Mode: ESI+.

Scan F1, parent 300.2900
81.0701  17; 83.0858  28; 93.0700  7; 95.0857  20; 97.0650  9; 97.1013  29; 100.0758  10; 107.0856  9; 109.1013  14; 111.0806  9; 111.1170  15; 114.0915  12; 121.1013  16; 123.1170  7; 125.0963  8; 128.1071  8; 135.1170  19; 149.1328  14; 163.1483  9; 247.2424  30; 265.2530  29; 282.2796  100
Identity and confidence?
Ion formula C18H38NO2+; adduct and structure open. Estimated probability 1.00. RT 10.1 min.
Peak assignments: 81.0701 C6H9+; 83.0858 C6H11+; 93.0700 C7H9+; 95.0857 C7H11+; 97.0650 C6H9O+; 97.1013 C7H13+; 100.0758 C5H10NO+; 107.0856 C8H11+ (loss of C10H27NO2); 109.1013 C8H13+ (loss of C10H25NO2); 111.0806 C7H11O+ (loss of C11H27NO); 111.1170 C8H15+ (loss of C10H23NO2); 114.0915 C6H12NO+ (loss of C12H26O); 121.1013 C9H13+ (loss of C9H25NO2); 123.1170 C9H15+ (loss of C9H23NO2); 125.0963 C8H13O+ (loss of C10H25NO); 128.1071 C7H14NO+ (loss of C11H24O); 135.1170 C10H15+ (loss of C8H23NO2); 149.1328 C11H17+ (loss of C7H21NO2); 163.1483 C12H19+ (loss of C6H19NO2); 247.2424 C18H31+ (loss of 2 H2O + NH3); 265.2530 C18H33O+ (loss of H2O + NH3); 282.2796 C18H36NO+ (loss of H2O)

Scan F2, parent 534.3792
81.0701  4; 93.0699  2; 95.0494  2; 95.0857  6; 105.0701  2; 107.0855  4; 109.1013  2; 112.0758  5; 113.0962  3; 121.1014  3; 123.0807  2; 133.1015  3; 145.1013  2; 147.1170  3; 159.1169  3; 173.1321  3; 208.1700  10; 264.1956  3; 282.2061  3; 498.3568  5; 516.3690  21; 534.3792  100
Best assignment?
Ion formula C31H52NO6+; adduct and structure open. Estimated probability 0.97. RT 10.1 min.
Peak assignments: 81.0701 C6H9+; 93.0699 C7H9+; 95.0494 C6H7O+; 95.0857 C7H11+; 105.0701 C8H9+; 107.0855 C8H11+; 109.1013 C8H13+; 112.0758 C6H10NO+; 113.0962 C7H13O+; 121.1014 C9H13+; 123.0807 C8H11O+; 133.1015 C10H13+; 145.1013 C11H13+; 147.1170 C11H15+; 159.1169 C12H15+; 173.1321 C13H17+; 208.1700 C13H22NO+; 264.1956 C16H26NO2+; 282.2061 C16H28NO3+; 498.3568 C31H48NO4+ (loss of 2 H2O); 516.3690 C31H50NO5+ (loss of H2O); 534.3792 C31H52NO6+ (precursor)

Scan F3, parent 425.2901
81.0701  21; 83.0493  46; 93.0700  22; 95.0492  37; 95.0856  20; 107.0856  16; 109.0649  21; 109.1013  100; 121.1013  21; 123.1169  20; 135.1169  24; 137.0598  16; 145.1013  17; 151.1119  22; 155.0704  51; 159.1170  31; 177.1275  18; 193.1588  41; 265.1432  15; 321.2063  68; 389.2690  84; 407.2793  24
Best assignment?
Ion formula C24H41O6+; adduct and structure open. Estimated probability 1.00. RT 10.1 min.
Peak assignments: 81.0701 C6H9+; 83.0493 C5H7O+; 93.0700 C7H9+; 95.0492 C6H7O+; 95.0856 C7H11+; 107.0856 C8H11+; 109.0649 C7H9O+; 109.1013 C8H13+; 121.1013 C9H13+; 123.1169 C9H15+; 135.1169 C10H15+; 137.0598 C8H9O2+; 145.1013 C11H13+; 151.1119 C10H15O+; 155.0704 C8H11O3+; 159.1170 C12H15+; 177.1275 C12H17O+; 193.1588 C13H21O+; 265.1432 C15H21O4+ (loss of C9H20O2); 321.2063 C19H29O4+ (loss of C5H12O2); 389.2690 C24H37O4+ (loss of 2 H2O); 407.2793 C24H39O5+ (loss of H2O)

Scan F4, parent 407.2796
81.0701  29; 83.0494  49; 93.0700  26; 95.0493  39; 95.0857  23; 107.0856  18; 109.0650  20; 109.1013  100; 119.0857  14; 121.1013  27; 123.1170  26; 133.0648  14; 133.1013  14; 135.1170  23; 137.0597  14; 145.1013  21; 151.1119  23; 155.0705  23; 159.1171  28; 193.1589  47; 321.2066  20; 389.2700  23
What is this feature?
Ion formula C24H39O5+; adduct and structure open. Estimated probability 1.00. RT 10.1 min.
Peak assignments: 81.0701 C6H9+; 83.0494 C5H7O+; 93.0700 C7H9+; 95.0493 C6H7O+; 95.0857 C7H11+; 107.0856 C8H11+; 109.0650 C7H9O+; 109.1013 C8H13+; 119.0857 C9H11+; 121.1013 C9H13+; 123.1170 C9H15+; 133.0648 C9H9O+; 133.1013 C10H13+; 135.1170 C10H15+; 137.0597 C8H9O2+; 145.1013 C11H13+; 151.1119 C10H15O+; 155.0705 C8H11O3+; 159.1171 C12H15+; 193.1589 C13H21O+; 321.2066 C19H29O4+ (loss of C5H10O); 389.2700 C24H37O4+ (loss of H2O)

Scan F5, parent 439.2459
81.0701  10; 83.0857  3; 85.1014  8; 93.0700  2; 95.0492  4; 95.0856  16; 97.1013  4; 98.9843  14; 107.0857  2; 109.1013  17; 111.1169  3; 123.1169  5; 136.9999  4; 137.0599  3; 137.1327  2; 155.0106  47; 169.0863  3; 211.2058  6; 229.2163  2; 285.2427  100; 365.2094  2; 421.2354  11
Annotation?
Ion formula C20H40O8P+; adduct and structure open. Likely class: Glycerophospholipids. Estimated probability 0.97. RT 10.2 min.
Peak assignments: 81.0701 C6H9+; 85.1014 C6H13+; 95.0492 C6H7O+; 95.0856 C7H11+; 98.9843 H4O4P+; 109.1013 C8H13+; 123.1169 C9H15+; 136.9999 C3H6O4P+; 155.0106 C3H8O5P+; 211.2058 C14H27O+; 285.2427 C17H33O3+ (loss of C3H7O5P); 421.2354 C20H38O7P+ (loss of H2O)

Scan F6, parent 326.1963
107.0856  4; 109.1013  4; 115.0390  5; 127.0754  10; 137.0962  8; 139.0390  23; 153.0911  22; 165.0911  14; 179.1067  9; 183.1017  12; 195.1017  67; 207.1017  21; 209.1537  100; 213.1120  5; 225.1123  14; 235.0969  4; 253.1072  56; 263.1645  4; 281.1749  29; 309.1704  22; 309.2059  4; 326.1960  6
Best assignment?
Ion C17H28NO5+, likely [M+NH4]+ of C17H24O5; structure open. Estimated probability 0.87. RT 10.2 min.
Peak assignments: 107.0856 C8H11+; 109.1013 C8H13+; 115.0390 C5H7O3+; 127.0754 C7H11O2+ (loss of C10H17NO3); 137.0962 C9H13O+ (loss of C8H15NO4); 139.0390 C7H7O3+ (loss of C10H21NO2); 153.0911 C9H13O2+ (loss of C8H15NO3); 165.0911 C10H13O2+ (loss of C7H15NO3); 179.1067 C11H15O2+ (loss of C6H13NO3); 183.1017 C10H15O3+ (loss of C7H13NO2); 195.1017 C11H15O3+ (loss of C6H13NO2); 207.1017 C12H15O3+ (loss of C5H13NO2); 209.1537 C13H21O2+ (loss of C4H7NO3); 213.1120 C11H17O4+ (loss of C6H11NO); 225.1123 C12H17O4+ (loss of C5H11NO); 253.1072 C13H17O5+ (loss of C4H11N); 281.1749 C16H25O4+ (loss of CH3NO); 309.1704 C17H25O5+ (loss of NH3); 326.1960 C17H28NO5+ (precursor)

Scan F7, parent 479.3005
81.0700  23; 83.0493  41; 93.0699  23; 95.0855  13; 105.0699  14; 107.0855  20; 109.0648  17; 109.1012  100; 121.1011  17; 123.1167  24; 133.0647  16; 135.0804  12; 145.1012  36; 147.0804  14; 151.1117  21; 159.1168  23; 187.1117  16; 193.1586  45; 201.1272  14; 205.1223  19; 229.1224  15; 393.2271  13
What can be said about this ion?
Ion formula C27H43O7+; adduct and structure open. Estimated probability 1.00. RT 10.2 min.
Peak assignments: 81.0700 C6H9+; 83.0493 C5H7O+; 93.0699 C7H9+; 95.0855 C7H11+; 105.0699 C8H9+; 107.0855 C8H11+; 109.0648 C7H9O+; 109.1012 C8H13+; 121.1011 C9H13+; 123.1167 C9H15+; 133.0647 C9H9O+; 135.0804 C9H11O+; 145.1012 C11H13+; 147.0804 C10H11O+; 151.1117 C10H15O+; 159.1168 C12H15+; 187.1117 C13H15O+; 193.1586 C13H21O+; 201.1272 C14H17O+; 205.1223 C13H17O2+; 229.1224 C15H17O2+; 393.2271 C22H33O6+ (loss of C5H10O)

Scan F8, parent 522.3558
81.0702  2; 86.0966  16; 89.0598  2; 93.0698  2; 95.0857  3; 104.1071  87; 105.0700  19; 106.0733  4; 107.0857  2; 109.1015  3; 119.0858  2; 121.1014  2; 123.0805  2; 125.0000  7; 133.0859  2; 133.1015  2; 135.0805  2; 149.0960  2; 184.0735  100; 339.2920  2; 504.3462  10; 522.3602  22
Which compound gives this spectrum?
Level 3: LPC 18:1 | C26H52NO7P | [M+H]+. RT 10.2 min.
Peak assignments: 86.0966 C5H12N+; 104.1071 C5H14NO+; 105.0700 C8H9+; 125.0000 C2H6O4P+; 184.0735 C5H15NO4P+; 504.3462 C26H51NO6P+ (loss of H2O); 522.3602 C26H53NO7P+ (precursor)

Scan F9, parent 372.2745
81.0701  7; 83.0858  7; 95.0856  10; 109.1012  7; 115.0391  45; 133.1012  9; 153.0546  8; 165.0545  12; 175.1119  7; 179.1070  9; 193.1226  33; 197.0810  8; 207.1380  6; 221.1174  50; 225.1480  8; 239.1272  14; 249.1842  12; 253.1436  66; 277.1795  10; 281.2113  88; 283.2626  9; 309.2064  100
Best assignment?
Ion C20H38NO5+, likely [M+NH4]+ of C20H34O5; structure open. Estimated probability 0.92. RT 10.2 min.
Peak assignments: 81.0701 C6H9+; 83.0858 C6H11+; 95.0856 C7H11+; 109.1012 C8H13+; 115.0391 C5H7O3+; 133.1012 C10H13+; 153.0546 C8H9O3+; 165.0545 C9H9O3+; 175.1119 C12H15O+ (loss of C8H23NO4); 179.1070 C11H15O2+ (loss of C9H23NO3); 193.1226 C12H17O2+ (loss of C8H21NO3); 197.0810 C10H13O4+ (loss of C10H25NO); 225.1480 C13H21O3+ (loss of C7H17NO2); 277.1795 C17H25O3+ (loss of C3H13NO2); 281.2113 C17H29O3+ (loss of C3H9NO2); 283.2626 C18H35O2+ (loss of C2H3NO3); 309.2064 C18H29O4+ (loss of C2H9NO)

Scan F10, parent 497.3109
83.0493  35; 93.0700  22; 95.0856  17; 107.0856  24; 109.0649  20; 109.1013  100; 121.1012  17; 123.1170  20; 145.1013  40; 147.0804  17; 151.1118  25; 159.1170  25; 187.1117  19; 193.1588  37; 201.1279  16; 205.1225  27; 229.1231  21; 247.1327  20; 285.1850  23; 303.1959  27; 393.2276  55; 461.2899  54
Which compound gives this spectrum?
Ion formula C27H45O8+; adduct and structure open. Estimated probability 0.98. RT 10.2 min.
Peak assignments: 83.0493 C5H7O+; 93.0700 C7H9+; 95.0856 C7H11+; 107.0856 C8H11+; 109.0649 C7H9O+; 109.1013 C8H13+; 121.1012 C9H13+; 123.1170 C9H15+; 145.1013 C11H13+; 147.0804 C10H11O+; 151.1118 C10H15O+; 159.1170 C12H15+; 187.1117 C13H15O+; 193.1588 C13H21O+; 201.1279 C14H17O+; 205.1225 C13H17O2+; 229.1231 C15H17O2+; 247.1327 C15H19O3+; 303.1959 C19H27O3+ (loss of C8H18O5); 393.2276 C22H33O6+ (loss of C5H12O2); 461.2899 C27H41O6+ (loss of 2 H2O)

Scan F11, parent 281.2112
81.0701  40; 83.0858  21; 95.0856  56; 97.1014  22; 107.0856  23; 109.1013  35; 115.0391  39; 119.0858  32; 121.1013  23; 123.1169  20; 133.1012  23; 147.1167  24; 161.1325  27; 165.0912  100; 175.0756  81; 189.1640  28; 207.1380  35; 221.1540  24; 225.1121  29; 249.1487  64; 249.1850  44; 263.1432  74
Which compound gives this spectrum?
Ion formula C17H29O3+; adduct and structure open. Estimated probability 0.99. RT 10.2 min.
Peak assignments: 81.0701 C6H9+; 83.0858 C6H11+ (loss of C11H18O3); 95.0856 C7H11+ (loss of C10H18O3); 97.1014 C7H13+ (loss of C10H16O3); 107.0856 C8H11+ (loss of C9H18O3); 109.1013 C8H13+ (loss of C9H16O3); 115.0391 C5H7O3+ (loss of C12H22); 119.0858 C9H11+ (loss of C8H18O3); 121.1013 C9H13+ (loss of C8H16O3); 123.1169 C9H15+ (loss of C8H14O3); 133.1012 C10H13+ (loss of C7H16O3); 147.1167 C11H15+ (loss of C6H14O3); 161.1325 C12H17+ (loss of C5H12O3); 165.0912 C10H13O2+ (loss of C7H16O); 189.1640 C14H21+ (loss of C3H8O3); 207.1380 C13H19O2+ (loss of C4H10O); 221.1540 C14H21O2+ (loss of C3H8O); 249.1850 C16H25O2+ (loss of CH4O)

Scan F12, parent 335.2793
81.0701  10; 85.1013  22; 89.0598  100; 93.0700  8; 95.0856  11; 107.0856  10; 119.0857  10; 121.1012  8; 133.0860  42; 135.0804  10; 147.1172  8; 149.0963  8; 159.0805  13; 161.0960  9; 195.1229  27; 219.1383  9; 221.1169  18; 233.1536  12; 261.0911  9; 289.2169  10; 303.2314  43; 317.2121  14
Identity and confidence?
Ion C18H39O5+, likely [M+H]+ of C18H38O5; structure open. Likely class: Organooxygen compounds. Estimated probability 0.97. RT 10.3 min.
Chance of each structure for C18H38O5 [M+H]+: 2-[2-[2-(2-decoxyethoxy)ethoxy]ethoxy]ethanol, CCCCCCCCCCOCCOCCOCCOCCO (0.18); not listed (0.82)
Peak assignments: 81.0701 C6H9+; 85.1013 C6H13+; 93.0700 C7H9+; 95.0856 C7H11+; 107.0856 C8H11+; 119.0857 C9H11+; 121.1012 C9H13+; 135.0804 C9H11O+; 147.1172 C11H15+ (loss of C7H24O5); 149.0963 C10H13O+ (loss of C8H26O4); 195.1229 C8H19O5+ (loss of C10H20)

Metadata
Source given for the study: Ocean Environmental Samples
Mass spectrometer: Q Exactive
Method: Q Exactive
Setting: ocean, CCE P2107 cruise
Project: 220420 CCEP2107JA EnvMetabOrbi
